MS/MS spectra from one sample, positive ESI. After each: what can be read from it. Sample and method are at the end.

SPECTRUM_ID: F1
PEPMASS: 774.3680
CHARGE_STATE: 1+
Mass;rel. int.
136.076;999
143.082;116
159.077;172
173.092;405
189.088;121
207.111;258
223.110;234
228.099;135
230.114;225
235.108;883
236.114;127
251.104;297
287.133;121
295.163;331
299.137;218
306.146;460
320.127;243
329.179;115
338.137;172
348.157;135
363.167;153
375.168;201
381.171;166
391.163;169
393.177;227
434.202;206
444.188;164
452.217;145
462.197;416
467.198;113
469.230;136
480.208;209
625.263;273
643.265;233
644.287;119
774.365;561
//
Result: C36H52N7O12+; most likely C36H51N7O12 as [M+H]+. No structure assigned. Retention time: 194 s.
Fragment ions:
  136.076 C8H10NO+
  143.082 C6H11N2O2+
  159.077 C6H11N2O3+
  223.110 C11H15N2O3+
  235.108 C12H15N2O3+
  295.163 C10H23N4O6+
  643.265 C31H39N4O11+
  774.365 C36H52N7O12+ (precursor)
Possible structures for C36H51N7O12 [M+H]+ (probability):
  CC(C)CC(NC(=O)C(Cc1ccc(O)cc1)NC(=O)C(CO)NC(=O)C(CO)NC(=O)C(C)NC(=O)C(C)NC(=O)C(N)Cc1ccc(O)cc1)C(=O)O (in silico), p=15%
  none of these, p=85%

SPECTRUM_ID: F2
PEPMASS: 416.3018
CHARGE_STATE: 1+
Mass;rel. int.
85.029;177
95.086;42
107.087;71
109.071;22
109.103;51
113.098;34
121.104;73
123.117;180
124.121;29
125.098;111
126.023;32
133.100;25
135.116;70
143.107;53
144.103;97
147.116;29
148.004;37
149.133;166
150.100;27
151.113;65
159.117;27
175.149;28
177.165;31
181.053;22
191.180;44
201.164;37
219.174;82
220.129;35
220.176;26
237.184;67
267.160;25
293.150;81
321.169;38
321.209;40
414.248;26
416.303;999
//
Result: Fragments are those of a acylcarnitine. Mass fits CAR 15:1;O2, C22H41NO6, as [M+H]+. The places of the oxygens and of any double bond are not determined. Retention time: 230 s.
Fragment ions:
  85.029 C4H5O2+
  95.086 C7H11+
  107.087 C8H11+
  109.103 C8H13+
  113.098 C7H13O+
  123.117 C9H15+
  125.098 C8H13O+
  135.116 C10H15+
  143.107 C8H15O2+
  144.103 C7H14NO2+
  147.116 C11H15+
  149.133 C11H17+
  151.113 C10H15O+
  159.117 C12H15+
  175.149 C13H19+
  177.165 C13H21+
  191.180 C14H23+
  201.164 C15H21+
  219.174 C15H23O+
  237.184 C15H25O2+
  321.209 C19H29O4+ (C3H13NO2 lost)
  416.303 C22H42NO6+ (precursor)

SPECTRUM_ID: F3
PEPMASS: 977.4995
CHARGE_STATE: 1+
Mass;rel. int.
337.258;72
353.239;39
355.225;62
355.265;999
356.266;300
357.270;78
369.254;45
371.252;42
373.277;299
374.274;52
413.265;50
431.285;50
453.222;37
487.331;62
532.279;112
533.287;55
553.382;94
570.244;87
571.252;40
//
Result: Tentative composition C48H81O16S2+. Retention time: 253 s.
Fragment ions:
  355.225 C23H31O3+

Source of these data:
Sample origin: Acinonyx jubatus
Acquired on: maXis
Study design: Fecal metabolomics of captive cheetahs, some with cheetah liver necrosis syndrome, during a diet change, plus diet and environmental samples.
Treatment: Special Beef diet
Material: feces
Health: healthy
Project: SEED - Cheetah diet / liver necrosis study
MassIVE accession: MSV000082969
